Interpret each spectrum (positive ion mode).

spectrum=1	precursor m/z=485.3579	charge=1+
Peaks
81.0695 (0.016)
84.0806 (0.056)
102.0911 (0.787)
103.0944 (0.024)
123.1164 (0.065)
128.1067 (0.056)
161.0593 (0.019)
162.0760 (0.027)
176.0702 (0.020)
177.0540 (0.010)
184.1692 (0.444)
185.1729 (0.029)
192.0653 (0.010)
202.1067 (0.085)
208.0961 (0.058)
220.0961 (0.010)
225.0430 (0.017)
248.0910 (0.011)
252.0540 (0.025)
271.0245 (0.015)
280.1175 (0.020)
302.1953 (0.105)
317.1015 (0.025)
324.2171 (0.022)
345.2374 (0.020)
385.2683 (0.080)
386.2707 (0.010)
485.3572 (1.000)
Likely formula C26H48N2O6 ([M+H]+, ion C26H49N2O6+). Confidence 0.96. RT 1.1 min.
Chance of each structure for C26H48N2O6 [M+H]+: CC1(C)CC(OC(=O)CCC(=O)OC2CC(C)(C)N(CCO)C(C)(C)C2)CC(C)(C)N1CCO: 0.49 | CCON1C(C)(C)CC(OC(=O)CCC(=O)OC2CC(C)(C)N(OCC)C(C)(C)C2)CC1(C)C: 0.05 | other: 0.46
Peaks: 84.0806 = C5H10N+ | 102.0911 = C5H12NO+ | 123.1164 = C9H15+ | 128.1067 = C7H14NO+ | 184.1692 = C11H22NO+ | 202.1067 = C9H16NO4+ | 208.0961 = C11H14NO3+ | 302.1953 = C15H28NO5+ | 385.2683 = C20H37N2O5+ | 485.3572 = C26H49N2O6+ (precursor)

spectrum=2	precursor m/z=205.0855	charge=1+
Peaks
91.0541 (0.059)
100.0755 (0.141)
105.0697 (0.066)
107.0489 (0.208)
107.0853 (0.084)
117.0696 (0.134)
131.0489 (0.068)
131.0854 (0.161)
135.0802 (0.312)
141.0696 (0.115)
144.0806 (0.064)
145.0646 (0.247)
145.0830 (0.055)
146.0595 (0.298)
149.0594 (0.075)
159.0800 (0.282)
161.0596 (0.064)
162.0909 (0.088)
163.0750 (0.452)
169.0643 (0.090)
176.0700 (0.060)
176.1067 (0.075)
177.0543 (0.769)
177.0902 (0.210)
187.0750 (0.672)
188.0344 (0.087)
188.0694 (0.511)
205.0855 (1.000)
Ion formula C12H13O3+; adduct and structure open. Confidence 1.00. RT 1.0 min.
Peaks: 91.0541 = C7H7+ | 105.0697 = C8H9+ | 107.0489 = C7H7O+ (loss of C5H6O2) | 107.0853 = C8H11+ (loss of C4H2O3) | 117.0696 = C9H9+ (loss of C3H4O3) | 131.0489 = C9H7O+ (loss of C3H6O2) | 131.0854 = C10H11+ (loss of C2H2O3) | 135.0802 = C9H11O+ (loss of C3H2O2) | 141.0696 = C11H9+ (loss of CH2O2 + H2O) | 145.0646 = C10H9O+ (loss of C2H4O2) | 149.0594 = C9H9O2+ (loss of C3H4O) | 159.0800 = C11H11O+ (loss of CH2O2) | 161.0596 = C10H9O2+ (loss of C2H4O) | 163.0750 = C10H11O2+ (loss of C2H2O) | 169.0643 = C12H9O+ (loss of 2 H2O) | 177.0543 = C10H9O3+ (loss of C2H4) | 177.0902 = C11H13O2+ (loss of CO) | 187.0750 = C12H11O2+ (loss of H2O) | 205.0855 = C12H13O3+ (precursor)

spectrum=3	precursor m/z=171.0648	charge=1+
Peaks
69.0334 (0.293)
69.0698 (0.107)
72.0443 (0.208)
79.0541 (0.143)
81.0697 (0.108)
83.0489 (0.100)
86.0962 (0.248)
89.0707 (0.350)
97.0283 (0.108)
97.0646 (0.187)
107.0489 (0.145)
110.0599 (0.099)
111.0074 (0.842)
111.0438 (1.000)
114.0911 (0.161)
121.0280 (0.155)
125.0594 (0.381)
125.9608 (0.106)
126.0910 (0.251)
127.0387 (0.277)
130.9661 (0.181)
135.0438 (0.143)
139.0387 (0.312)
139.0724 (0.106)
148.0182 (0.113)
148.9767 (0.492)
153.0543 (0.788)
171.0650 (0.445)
Formula only (level 4): C8H10O4, [M+H]+. RT 0.9 min.
Peaks: 69.0334 = C4H5O+ | 69.0698 = C5H9+ | 79.0541 = C6H7+ (loss of C2H4O4) | 81.0697 = C6H9+ (loss of C2H2O4) | 83.0489 = C5H7O+ (loss of C3H4O3) | 97.0283 = C5H5O2+ (loss of C3H6O2) | 97.0646 = C6H9O+ (loss of C2H2O3) | 107.0489 = C7H7O+ (loss of CH2O2 + H2O) | 111.0074 = C5H3O3+ (loss of C3H8O) | 111.0438 = C6H7O2+ (loss of C2H4O2) | 121.0280 = C7H5O2+ (loss of CH6O2) | 125.0594 = C7H9O2+ (loss of CH2O2) | 127.0387 = C6H7O3+ (loss of C2H4O) | 135.0438 = C8H7O2+ (loss of 2 H2O) | 139.0387 = C7H7O3+ (loss of CH4O) | 153.0543 = C8H9O3+ (loss of H2O) | 171.0650 = C8H11O4+ (precursor)

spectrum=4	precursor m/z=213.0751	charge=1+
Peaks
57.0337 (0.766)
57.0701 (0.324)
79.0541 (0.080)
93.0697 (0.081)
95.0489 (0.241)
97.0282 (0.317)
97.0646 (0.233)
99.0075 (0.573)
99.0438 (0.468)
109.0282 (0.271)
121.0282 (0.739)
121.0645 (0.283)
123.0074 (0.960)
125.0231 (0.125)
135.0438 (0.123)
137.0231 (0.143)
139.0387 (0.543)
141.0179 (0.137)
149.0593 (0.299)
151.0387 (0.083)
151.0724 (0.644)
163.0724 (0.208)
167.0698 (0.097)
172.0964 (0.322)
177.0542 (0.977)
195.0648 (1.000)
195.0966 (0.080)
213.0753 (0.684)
Likely formula C10H12O5 ([M+H]+, ion C10H13O5+). Confidence 0.82. RT 1.1 min.
Peaks: 57.0337 = C3H5O+ | 57.0701 = C4H9+ | 79.0541 = C6H7+ | 93.0697 = C7H9+ | 95.0489 = C6H7O+ | 97.0282 = C5H5O2+ | 97.0646 = C6H9O+ | 99.0075 = C4H3O3+ | 99.0438 = C5H7O2+ | 109.0282 = C6H5O2+ | 121.0282 = C7H5O2+ (loss of C3H8O3) | 121.0645 = C8H9O+ (loss of C2H4O4) | 125.0231 = C6H5O3+ (loss of C4H8O2) | 135.0438 = C8H7O2+ (loss of C2H6O3) | 137.0231 = C7H5O3+ (loss of C3H8O2) | 139.0387 = C7H7O3+ (loss of C3H6O2) | 141.0179 = C6H5O4+ (loss of C4H8O) | 149.0593 = C9H9O2+ (loss of CH2O2 + H2O) | 151.0387 = C8H7O3+ (loss of C2H6O2) | 167.0698 = C9H11O3+ (loss of CH2O2) | 177.0542 = C10H9O3+ (loss of 2 H2O) | 195.0648 = C10H11O4+ (loss of H2O) | 213.0753 = C10H13O5+ (precursor)

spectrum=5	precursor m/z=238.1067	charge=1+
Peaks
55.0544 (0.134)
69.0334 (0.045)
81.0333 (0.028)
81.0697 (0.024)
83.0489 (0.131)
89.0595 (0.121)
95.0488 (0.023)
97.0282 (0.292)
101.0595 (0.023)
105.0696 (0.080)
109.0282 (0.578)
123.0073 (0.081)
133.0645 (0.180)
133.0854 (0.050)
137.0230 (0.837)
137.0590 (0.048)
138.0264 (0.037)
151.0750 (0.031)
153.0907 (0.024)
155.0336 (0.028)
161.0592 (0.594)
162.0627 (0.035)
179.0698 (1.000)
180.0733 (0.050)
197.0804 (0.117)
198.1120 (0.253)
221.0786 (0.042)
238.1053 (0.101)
Ion formula C12H16NO4+; adduct and structure open. Confidence 0.99. RT 0.9 min.
Peaks: 55.0544 = C4H7+ | 69.0334 = C4H5O+ | 83.0489 = C5H7O+ | 89.0595 = C4H9O2+ | 97.0282 = C5H5O2+ | 105.0696 = C8H9+ | 109.0282 = C6H5O2+ | 133.0645 = C9H9O+ | 133.0854 = C6H13O3+ | 137.0230 = C7H5O3+ | 137.0590 = C8H9O2+ | 161.0592 = C10H9O2+ (loss of C2H7NO2) | 179.0698 = C10H11O3+ (loss of C2H5NO) | 197.0804 = C10H13O4+ (loss of C2H3N) | 238.1053 = C12H16NO4+ (precursor)

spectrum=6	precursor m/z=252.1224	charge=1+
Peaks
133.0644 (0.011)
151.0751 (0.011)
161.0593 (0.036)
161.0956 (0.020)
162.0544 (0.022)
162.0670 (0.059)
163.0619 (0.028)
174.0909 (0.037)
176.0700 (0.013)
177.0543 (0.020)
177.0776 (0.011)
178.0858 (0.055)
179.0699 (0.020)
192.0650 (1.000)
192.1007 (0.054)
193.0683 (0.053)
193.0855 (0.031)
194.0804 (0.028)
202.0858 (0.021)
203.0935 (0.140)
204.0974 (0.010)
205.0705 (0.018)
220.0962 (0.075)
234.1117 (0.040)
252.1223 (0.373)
Ion formula C13H18NO4+; adduct and structure open. Confidence 0.99. RT 0.9 min.
Peaks: 178.0858 = C10H12NO2+ (loss of C3H6O2) | 192.0650 = C10H10NO3+ (loss of C3H8O) | 192.1007 = C11H14NO2+ (loss of C2H4O2) | 203.0935 = C12H13NO2+• | 220.0962 = C12H14NO3+ (loss of CH4O) | 252.1223 = C13H18NO4+ (precursor)

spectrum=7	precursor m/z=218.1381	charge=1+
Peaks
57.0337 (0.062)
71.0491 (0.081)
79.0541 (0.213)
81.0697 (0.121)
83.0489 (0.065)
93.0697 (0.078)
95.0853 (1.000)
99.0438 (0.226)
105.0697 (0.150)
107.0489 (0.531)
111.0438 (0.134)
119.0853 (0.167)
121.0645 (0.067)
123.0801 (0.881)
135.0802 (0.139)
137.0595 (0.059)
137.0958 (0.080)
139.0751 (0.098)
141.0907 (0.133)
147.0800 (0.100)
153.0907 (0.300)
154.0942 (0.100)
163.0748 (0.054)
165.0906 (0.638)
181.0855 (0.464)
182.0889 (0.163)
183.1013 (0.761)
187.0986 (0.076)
Likely formula C10H16O4 ([M+NH4]+, ion C10H20NO4+). Confidence 0.98. RT 1.0 min.
Peaks: 57.0337 = C3H5O+ | 71.0491 = C4H7O+ | 79.0541 = C6H7+ | 81.0697 = C6H9+ | 83.0489 = C5H7O+ | 93.0697 = C7H9+ | 95.0853 = C7H11+ | 99.0438 = C5H7O2+ | 105.0697 = C8H9+ | 107.0489 = C7H7O+ | 111.0438 = C6H7O2+ | 119.0853 = C9H11+ (loss of CH9NO4) | 121.0645 = C8H9O+ (loss of C2H11NO3) | 123.0801 = C8H11O+ (loss of C2H9NO3) | 135.0802 = C9H11O+ (loss of CH9NO3) | 137.0595 = C8H9O2+ (loss of C2H11NO2) | 137.0958 = C9H13O+ (loss of CH7NO3) | 139.0751 = C8H11O2+ (loss of C2H9NO2) | 141.0907 = C8H13O2+ (loss of C2H7NO2) | 147.0800 = C10H11O+ (loss of H9NO3) | 153.0907 = C9H13O2+ (loss of CH7NO2) | 165.0906 = C10H13O2+ (loss of 2 H2O + NH3) | 183.1013 = C10H15O3+ (loss of H2O + NH3)

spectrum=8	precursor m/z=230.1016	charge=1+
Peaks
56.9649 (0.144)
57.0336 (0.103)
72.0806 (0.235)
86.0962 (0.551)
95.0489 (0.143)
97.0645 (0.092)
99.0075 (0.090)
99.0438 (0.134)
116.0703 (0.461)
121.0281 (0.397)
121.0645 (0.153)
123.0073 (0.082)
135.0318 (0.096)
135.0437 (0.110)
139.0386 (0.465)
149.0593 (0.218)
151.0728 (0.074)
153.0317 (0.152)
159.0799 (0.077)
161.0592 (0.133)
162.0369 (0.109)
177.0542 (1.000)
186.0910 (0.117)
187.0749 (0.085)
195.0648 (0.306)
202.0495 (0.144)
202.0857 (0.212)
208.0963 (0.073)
Ion formula C10H16NO5+; adduct and structure open. Confidence 1.00. RT 0.9 min.
Peaks: 57.0336 = C3H5O+ | 95.0489 = C6H7O+ | 97.0645 = C6H9O+ | 99.0075 = C4H3O3+ | 99.0438 = C5H7O2+ | 121.0281 = C7H5O2+ | 121.0645 = C8H9O+ | 135.0437 = C8H7O2+ (loss of C2H9NO3) | 139.0386 = C7H7O3+ (loss of C3H9NO2) | 149.0593 = C9H9O2+ (loss of CH7NO3) | 177.0542 = C10H9O3+ (loss of 2 H2O + NH3) | 195.0648 = C10H11O4+ (loss of H2O + NH3)

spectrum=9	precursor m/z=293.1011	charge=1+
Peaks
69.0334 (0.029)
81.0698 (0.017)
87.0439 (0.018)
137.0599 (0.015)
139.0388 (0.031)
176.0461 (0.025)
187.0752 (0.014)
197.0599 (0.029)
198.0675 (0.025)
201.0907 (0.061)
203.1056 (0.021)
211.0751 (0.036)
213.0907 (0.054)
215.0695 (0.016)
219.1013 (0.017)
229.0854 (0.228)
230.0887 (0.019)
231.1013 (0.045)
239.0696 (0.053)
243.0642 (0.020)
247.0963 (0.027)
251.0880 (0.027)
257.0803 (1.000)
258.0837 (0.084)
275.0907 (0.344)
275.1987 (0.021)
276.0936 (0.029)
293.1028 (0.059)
Formula C15H16O6, ion [M+H]+. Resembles Altenuene (COc1cc(O)c2c(c1)C1=CC(O)C(O)CC1(C)OC2=O) but not peak for peak; possibly an isomer. RT 1.0 min.
Peaks: 69.0334 = C4H5O+ | 203.1056 = C13H15O2+ (loss of C2H2O4) | 213.0907 = C14H13O2+ (loss of CH4O4) | 219.1013 = C13H15O3+ (loss of C2H2O3) | 229.0854 = C14H13O3+ (loss of CH2O2 + H2O) | 231.1013 = C14H15O3+ (loss of CH2O3) | 239.0696 = C15H11O3+ (loss of 3 H2O) | 247.0963 = C14H15O4+ (loss of CH2O2) | 257.0803 = C15H13O4+ (loss of 2 H2O) | 275.0907 = C15H15O5+ (loss of H2O) | 293.1028 = C15H17O6+ (precursor)

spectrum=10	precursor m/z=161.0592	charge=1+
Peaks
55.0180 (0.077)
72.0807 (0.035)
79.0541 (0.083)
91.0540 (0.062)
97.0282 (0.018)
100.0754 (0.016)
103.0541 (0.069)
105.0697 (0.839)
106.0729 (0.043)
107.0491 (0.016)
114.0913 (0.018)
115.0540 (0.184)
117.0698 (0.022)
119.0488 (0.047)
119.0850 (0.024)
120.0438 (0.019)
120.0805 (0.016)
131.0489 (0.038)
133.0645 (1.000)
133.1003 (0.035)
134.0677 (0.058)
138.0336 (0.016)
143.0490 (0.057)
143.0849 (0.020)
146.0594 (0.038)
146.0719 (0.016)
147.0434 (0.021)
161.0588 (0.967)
Ion formula C10H9O2+; adduct and structure open. Confidence 1.00. RT 1.0 min.
Peaks: 55.0180 = C3H3O+ | 79.0541 = C6H7+ (loss of C4H2O2) | 91.0540 = C7H7+ (loss of C3H2O2) | 103.0541 = C8H7+ (loss of C2H2O2) | 105.0697 = C8H9+ (loss of C2O2) | 115.0540 = C9H7+ (loss of CH2O2) | 119.0488 = C8H7O+ (loss of C2H2O) | 133.0645 = C9H9O+ (loss of CO) | 143.0490 = C10H7O+ (loss of H2O) | 161.0588 = C10H9O2+ (precursor)

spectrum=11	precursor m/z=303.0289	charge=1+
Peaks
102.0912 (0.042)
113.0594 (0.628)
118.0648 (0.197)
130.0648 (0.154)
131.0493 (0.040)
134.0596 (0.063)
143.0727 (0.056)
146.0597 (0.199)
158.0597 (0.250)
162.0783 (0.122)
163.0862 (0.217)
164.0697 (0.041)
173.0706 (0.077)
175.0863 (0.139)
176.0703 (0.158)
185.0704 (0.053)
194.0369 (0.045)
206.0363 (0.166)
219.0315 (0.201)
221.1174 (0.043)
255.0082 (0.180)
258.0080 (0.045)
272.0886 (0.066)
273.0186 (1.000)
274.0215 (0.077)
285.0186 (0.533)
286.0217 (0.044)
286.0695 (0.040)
Likely formula C12H12Cl2N2O3 ([M+H]+, ion C12H13Cl2N2O3+). Confidence 0.92. RT 1.1 min.
Peaks: 113.0594 = C6H9O2+ | 118.0648 = C8H8N+ | 130.0648 = C9H8N+ | 131.0493 = C9H7O+ | 134.0596 = C8H8NO+ | 146.0597 = C9H8NO+ | 158.0597 = C10H8NO+ | 162.0783 = C9H10N2O+• | 163.0862 = C9H11N2O+ | 164.0697 = C9H10NO2+ | 173.0706 = C10H9N2O+ | 175.0863 = C10H11N2O+ | 176.0703 = C10H10NO2+ | 185.0704 = C11H9N2O+ | 194.0369 = C10H9ClNO+ | 206.0363 = C11H9ClNO+ (loss of CH4ClNO2) | 219.0315 = C11H8ClN2O+ (loss of CH5ClO2) | 255.0082 = C11H9Cl2N2O+ (loss of CH4O2) | 258.0080 = C11H10Cl2NO2+ (loss of CH3NO) | 273.0186 = C11H11Cl2N2O2+ (loss of CH2O) | 285.0186 = C12H11Cl2N2O2+ (loss of H2O)

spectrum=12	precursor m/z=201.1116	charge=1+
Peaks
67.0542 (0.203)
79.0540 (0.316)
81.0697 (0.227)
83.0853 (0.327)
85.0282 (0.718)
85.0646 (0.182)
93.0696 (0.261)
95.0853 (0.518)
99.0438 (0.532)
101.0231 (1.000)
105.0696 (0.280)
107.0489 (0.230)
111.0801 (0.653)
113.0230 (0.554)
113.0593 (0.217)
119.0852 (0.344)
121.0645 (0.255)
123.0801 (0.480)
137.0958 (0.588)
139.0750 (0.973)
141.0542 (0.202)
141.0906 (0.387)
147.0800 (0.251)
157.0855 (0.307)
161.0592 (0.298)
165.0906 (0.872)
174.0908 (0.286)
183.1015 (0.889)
Ion formula C10H17O4+; adduct and structure open. Confidence 0.92. RT 1.1 min.
Peaks: 67.0542 = C5H7+ | 79.0540 = C6H7+ | 81.0697 = C6H9+ | 83.0853 = C6H11+ | 85.0282 = C4H5O2+ | 85.0646 = C5H9O+ | 93.0696 = C7H9+ | 95.0853 = C7H11+ | 99.0438 = C5H7O2+ | 101.0231 = C4H5O3+ | 105.0696 = C8H9+ (loss of C2H8O4) | 107.0489 = C7H7O+ (loss of C3H10O3) | 111.0801 = C7H11O+ (loss of C3H6O3) | 113.0230 = C5H5O3+ (loss of C5H12O) | 113.0593 = C6H9O2+ (loss of C4H8O2) | 119.0852 = C9H11+ (loss of CH6O4) | 121.0645 = C8H9O+ (loss of C2H8O3) | 123.0801 = C8H11O+ (loss of C2H6O3) | 137.0958 = C9H13O+ (loss of CH2O2 + H2O) | 139.0750 = C8H11O2+ (loss of C2H6O2) | 141.0542 = C7H9O3+ (loss of C3H8O) | 141.0906 = C8H13O2+ (loss of C2H4O2) | 147.0800 = C10H11O+ (loss of 3 H2O) | 157.0855 = C8H13O3+ (loss of C2H4O) | 165.0906 = C10H13O2+ (loss of 2 H2O) | 183.1015 = C10H15O3+ (loss of H2O)

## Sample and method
Sample origin: Alternaria
MS platform: Q Exactive
Sample: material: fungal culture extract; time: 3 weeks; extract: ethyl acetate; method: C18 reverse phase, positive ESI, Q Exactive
Study: Chemical and Genetic Fungal Diversity
Keywords: LCMS, ALTERNARIA
